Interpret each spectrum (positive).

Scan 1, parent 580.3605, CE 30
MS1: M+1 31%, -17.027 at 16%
data = {439.342: (100.0, "C26H47O5+ loss of C2H8NO4P"), 99.045: (41.5, "C5H7O2+"), 71.050: (30.0, "C4H7O+"), 57.071: (17.5, "C4H9+"), 71.086: (13.1, "C5H11+"), 395.316: (10.5, "C24H43O4+ loss of C4H12NO5P"), 92.102: 9.8, 95.086: (9.3, "C7H11+"), 173.081: (8.4, "C8H13O4+"), 468.789: 7.9, 321.820: 7.6, 367.914: 7.5, 379.933: 7.4, 70.012: 7.4}
Assignment: Composition C28H55NO9P+; not identified further. RT = 2.0 min

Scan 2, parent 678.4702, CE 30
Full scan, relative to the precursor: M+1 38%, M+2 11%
data = {184.073: (100.0, "C5H15NO4P+"), 86.097: (9.9, "C5H12N+"), 92.104: 8.2, 125.000: 3.1, 60.081: 2.8, 196.134: 2.8, 198.134: 2.8, 168.908: 2.7, 291.786: 2.6, 274.061: 2.6, 59.061: 2.6}
Assignment: Composition C35H69NO9P+; not identified further. Likely class: Glycerophospholipids. RT = 2.1 min

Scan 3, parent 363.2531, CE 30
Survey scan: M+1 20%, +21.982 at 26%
data = {57.071: (100.0, "C4H9+"), 149.023: (74.6, "C8H5O3+"), 57.068: 15.0, 97.909: 10.5, 92.103: 10.5, 54.892: 7.7}
Assignment: C22H35O4+; most likely C22H34O4 as [M+H]+. No structure assigned. Likely class: Benzene and substituted derivatives. RT = 2.2 min.
Ranked candidates for C22H34O4 [M+H]+: 0.20 Diisoheptyl phthalate, CC(C)CCCCOC(=O)c1ccccc1C(=O)OCCCCC(C)C; 0.20 Diheptyl phthalate, CCCCCCCOC(=O)c1ccccc1C(=O)OCCCCCCC; 0.05 bis(2,4-dimethylpentan-3-yl) benzene-1,2-dicarboxylate, CC(C)C(OC(=O)c1ccccc1C(=O)OC(C(C)C)C(C)C)C(C)C; 0.55 not listed

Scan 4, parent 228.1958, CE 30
data = {95.086: (100.0, "C7H11+ loss of C6H15NO2"), 175.148: (64.8, "C13H19+ loss of 2 H2O + NH3"), 109.102: (64.8, "C8H13+ loss of C5H13NO2"), 92.101: 54.8, 83.087: (48.7, "C6H11+ loss of C7H15NO2"), 97.102: (48.3, "C7H13+ loss of C6H13NO2"), 193.160: (40.7, "C13H21O+ loss of H2O + NH3"), 81.070: (40.3, "C6H9+ loss of C7H17NO2"), 67.055: (39.4, "C5H7+ loss of C8H19NO2"), 205.988: 30.1, 133.101: (29.8, "C10H13+ loss of C3H13NO2"), 92.106: 26.8, 161.962: 24.4, 138.068: 23.2}
Assignment: Composition C13H26NO2+; not identified further. RT = 2.3 min

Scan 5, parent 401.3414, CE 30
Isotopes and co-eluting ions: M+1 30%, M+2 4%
data = {401.341: (100.0, "C27H45O2+ (precursor)"), 383.331: (15.8, "C27H43O+ loss of H2O"), 95.086: (12.2, "C7H11+"), 81.071: (10.9, "C6H9+"), 365.320: 8.4, 175.112: (7.9, "C12H15O+"), 109.101: (5.9, "C8H13+"), 159.117: (4.0, "C12H15+"), 157.101: (3.9, "C12H13+"), 107.086: (3.2, "C8H11+"), 83.086: (3.1, "C6H11+"), 123.117: (3.0, "C9H15+"), 69.071: (2.9, "C5H9+"), 133.101: (2.8, "C10H13+")}
Assignment: Neutral formula C27H44O2 ([M+H]+); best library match 7-Oxocholesterol, SMILES CC(C)CCCC(C)C1CCC2C3C(=O)C=C4CC(O)CCC4(C)C3CCC12C. Class: Lipids and lipid-like molecules / Steroids and steroid derivatives. RT = 2.4 min

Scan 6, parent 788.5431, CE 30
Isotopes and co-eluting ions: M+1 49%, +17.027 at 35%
data = {184.073: (100.0, "C5H15NO4P+"), 92.104: 10.1, 520.816: 7.5, 741.272: 7.3, 254.113: 7.2}
Assignment: Composition C42H79NO10P+; not identified further. Likely class: Glycerophospholipids. RT = 2.4 min

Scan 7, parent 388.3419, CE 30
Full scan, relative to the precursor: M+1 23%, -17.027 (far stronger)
data = {129.055: (100.0, "C6H9O3+"), 147.065: (58.7, "C6H11O4+"), 101.060: (27.4, "C5H9O2+"), 111.044: (23.3, "C6H7O2+"), 71.086: (22.3, "C5H11+"), 57.071: (16.4, "C4H9+ (*CCCC)"), 92.104: 16.2, 81.953: 13.0, 198.112: 10.7, 100.925: 10.6, 233.250: 10.1}
Assignment: C22H42O4, seen as [M+NH4]+; assigned to Di(2-ethylhexyl) adipate, CCCCC(CC)COC(=O)CCCCC(=O)OCC(CC)CCCC. RT = 2.5 min.
Ranked candidates for C22H42O4 [M+NH4]+: 0.91 Di(2-ethylhexyl) adipate, CCCCC(CC)COC(=O)CCCCC(=O)OCC(CC)CCCC; 0.09 not listed

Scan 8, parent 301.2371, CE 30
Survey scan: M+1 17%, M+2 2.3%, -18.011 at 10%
data = {129.054: (100.0, "C6H9O3+ loss of C11H24O"), 111.045: (60.6, "C6H7O2+ loss of C11H26O2"), 101.060: (47.7, "C5H9O2+"), 147.065: (35.0, "C6H11O4+ loss of C11H22"), 243.086: 16.6, 62.919: 14.2, 80.017: 13.9, 63.085: 13.1}
Assignment: C17H33O4+; most likely C17H32O4 as [M+H]+. No structure assigned. Likely class: Fatty Acyls. RT = 2.5 min.
Ranked candidates for C17H32O4 [M+H]+: 0.09 6-O-octan-2-yl 1-O-propyl hexanedioate, CCCCCCC(C)OC(=O)CCCCC(=O)OCCC; 0.08 6-O-(2-ethylhexyl) 1-O-propyl hexanedioate, CCCCC(CC)COC(=O)CCCCC(=O)OCCC; 0.05 6-O-octyl 1-O-propyl hexanedioate, CCCCCCCCOC(=O)CCCCC(=O)OCCC; 0.78 not listed

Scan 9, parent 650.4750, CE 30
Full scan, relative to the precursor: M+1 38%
data = {184.073: (100.0, "C5H15NO4P+"), 86.097: (7.0, "C5H12N+"), 92.103: 6.6, 125.000: 1.9, 183.800: 1.7, 478.085: 1.4, 117.888: 1.3, 387.826: 1.3}
Assignment: Level 3: PC 26:0 | C34H68NO8P | [M+H]+. RT = 2.6 min

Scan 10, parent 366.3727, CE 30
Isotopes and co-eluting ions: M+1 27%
data = {366.372: (100.0, "C24H48NO+ (precursor)"), 284.295: (99.2, "C18H38NO+ loss of C6H10"), 92.101: 8.0, 245.299: 5.5, 92.106: 5.1}
Assignment: Composition C24H48NO+; not identified further. RT = 2.7 min

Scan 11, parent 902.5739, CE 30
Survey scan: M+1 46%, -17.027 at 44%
data = {625.518: (100.0, "C34H74O7P+"), 339.290: (72.1, "C21H39O3+"), 867.991: 38.9, 95.086: (36.3, "C7H11+")}
Assignment: C47H85NO13P+; most likely C47H81O13P as [M+NH4]+. No structure assigned. Likely class: Glycerophospholipids. RT = 2.7 min

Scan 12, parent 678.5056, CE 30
data = {184.073: (100.0, "C5H15NO4P+"), 86.097: (7.6, "C5H12N+"), 186.078: 6.8, 185.076: 6.6, 585.292: 3.4, 152.122: 3.3, 182.842: 2.9, 181.840: 2.9}
Assignment: C36H73NO8P+; most likely C36H72NO8P as [M+H]+. No structure assigned. RT = 2.7 min

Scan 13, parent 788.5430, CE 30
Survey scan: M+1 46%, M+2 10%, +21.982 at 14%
data = {184.073: 100.0, 603.533: 95.3, 92.105: 37.6, 95.086: (28.4, "C7H11+"), 57.071: (26.3, "C4H9+"), 81.070: (25.4, "C6H9+"), 350.270: (21.2, "C21H36NO3+"), 67.055: (17.3, "C5H7+"), 305.937: 16.0, 123.117: (15.3, "C9H15+"), 239.848: 14.0, 116.872: 13.3, 775.026: 13.2, 210.824: 11.3}
Assignment: Lipid: PS 36:2 (C42H78NO10P, [M+H]+). RT = 2.8 min

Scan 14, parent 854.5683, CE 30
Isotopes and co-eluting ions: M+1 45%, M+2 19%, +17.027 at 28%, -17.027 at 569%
data = {184.073: (100.0, "C5H15NO4P+"), 92.105: 31.9, 286.256: 19.3, 213.147: 19.2, 310.107: 19.1, 721.055: 18.9, 74.898: 14.5}
Assignment: Lipid: PC 42:10 (C50H80NO8P, [M+H]+). Sum composition; the individual chains are not resolved. RT = 2.8 min

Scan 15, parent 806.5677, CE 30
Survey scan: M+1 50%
data = {184.073: (100.0, "C5H15NO4P+"), 86.097: (9.0, "C5H12N+"), 125.000: 3.8, 60.082: 1.6}
Assignment: Lipid PC 38:6 (C46H80NO8P, [M+H]+); chains and positions are not fixed. RT = 2.9 min

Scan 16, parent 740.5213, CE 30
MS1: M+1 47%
data = {599.503: (100.0, "C39H67O4+ loss of C2H8NO4P"), 184.073: (55.1, "C5H15NO4P+"), 81.071: (33.6, "C6H9+"), 95.086: (29.8, "C7H11+"), 67.055: (26.8, "C5H7+"), 109.101: (16.8, "C8H13+"), 69.071: (13.2, "C5H9+"), 83.086: (11.2, "C6H11+"), 121.101: (11.0, "C9H13+"), 107.086: (10.6, "C8H11+"), 135.117: (10.5, "C10H15+"), 93.070: (10.4, "C7H9+"), 123.117: (9.5, "C9H15+"), 79.055: (8.5, "C6H7+")}
Assignment: Composition C41H75NO8P+; not identified further. Likely class: Glycerophospholipids. RT = 2.9 min

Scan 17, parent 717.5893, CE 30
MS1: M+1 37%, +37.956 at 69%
data = {184.073: (100.0, "C5H15NO4P+"), 92.103: 18.3, 86.097: (8.1, "C5H12N+"), 612.830: 4.7, 582.945: 4.1, 203.202: 3.9}
Assignment: [M+H]+ of SM 35:1;O2, C40H81N2O6P (rule-based lipid annotation). RT = 2.9 min

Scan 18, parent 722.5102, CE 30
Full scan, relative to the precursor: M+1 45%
data = {359.258: (100.0, "C23H35O3+"), 81.070: (90.1, "C6H9+"), 79.055: (88.9, "C6H7+"), 364.261: (73.9, "C18H39NO4P+"), 93.070: (67.8, "C7H9+"), 95.086: (64.6, "C7H11+"), 67.055: (59.6, "C5H7+"), 91.055: (59.0, "C7H7+"), 92.105: 54.3, 131.086: (49.4, "C10H11+"), 119.086: (45.1, "C9H11+"), 266.284: (39.9, "C18H36N+"), 145.101: (37.3, "C11H13+"), 121.102: (34.2, "C9H13+")}
Assignment: Composition C41H73NO7P+; not identified further. Likely class: Glycerophospholipids. RT = 2.9 min

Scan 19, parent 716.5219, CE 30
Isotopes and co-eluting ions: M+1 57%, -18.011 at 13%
data = {575.503: (100.0, "C37H67O4+ loss of C2H8NO4P"), 95.086: (29.2, "C7H11+"), 81.071: (26.0, "C6H9+"), 57.071: (16.1, "C4H9+"), 184.073: (16.1, "C5H15NO4P+"), 109.102: (16.1, "C8H13+"), 67.055: (16.1, "C5H7+"), 71.086: (13.1, "C5H11+"), 83.086: (13.1, "C6H11+"), 85.102: (11.6, "C6H13+"), 123.117: (11.4, "C9H15+"), 69.071: (9.9, "C5H9+"), 239.236: 8.6, 97.101: (8.4, "C7H13+")}
Assignment: Composition C39H75NO8P+; not identified further. RT = 2.9 min

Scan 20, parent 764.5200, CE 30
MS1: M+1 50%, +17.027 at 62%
data = {623.503: 100.0, 95.086: (32.8, "C7H11+"), 91.055: (26.1, "C7H7+"), 81.070: (21.7, "C6H9+"), 57.071: (21.0, "C4H9+"), 79.055: (20.5, "C6H7+"), 71.086: (19.7, "C5H11+"), 93.070: (18.4, "C7H9+"), 83.086: (17.5, "C6H11+"), 109.101: (17.3, "C8H13+"), 67.055: (15.7, "C5H7+"), 105.070: (13.9, "C8H9+"), 131.085: (13.1, "C10H11+"), 92.103: 12.8}
Assignment: Level 3: PE 38:6 | C43H74NO8P | [M+H]+. Only the total of carbons and double bonds is known. RT = 3.0 min

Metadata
Organism or sample type: Homo sapiens
MS platform: Thermo Q Exactive Orbitrap
Study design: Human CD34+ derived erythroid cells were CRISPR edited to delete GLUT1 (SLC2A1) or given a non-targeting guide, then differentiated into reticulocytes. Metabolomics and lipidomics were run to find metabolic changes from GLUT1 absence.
Sample: method: lipidomics, positive mode; extract: MeOH:MeCN:H2O (5:3:2); material: cultured CD34+-derived reticulocytes
Dataset: Complete absence of GLUT1 does not impair human terminal erythroid differentiation
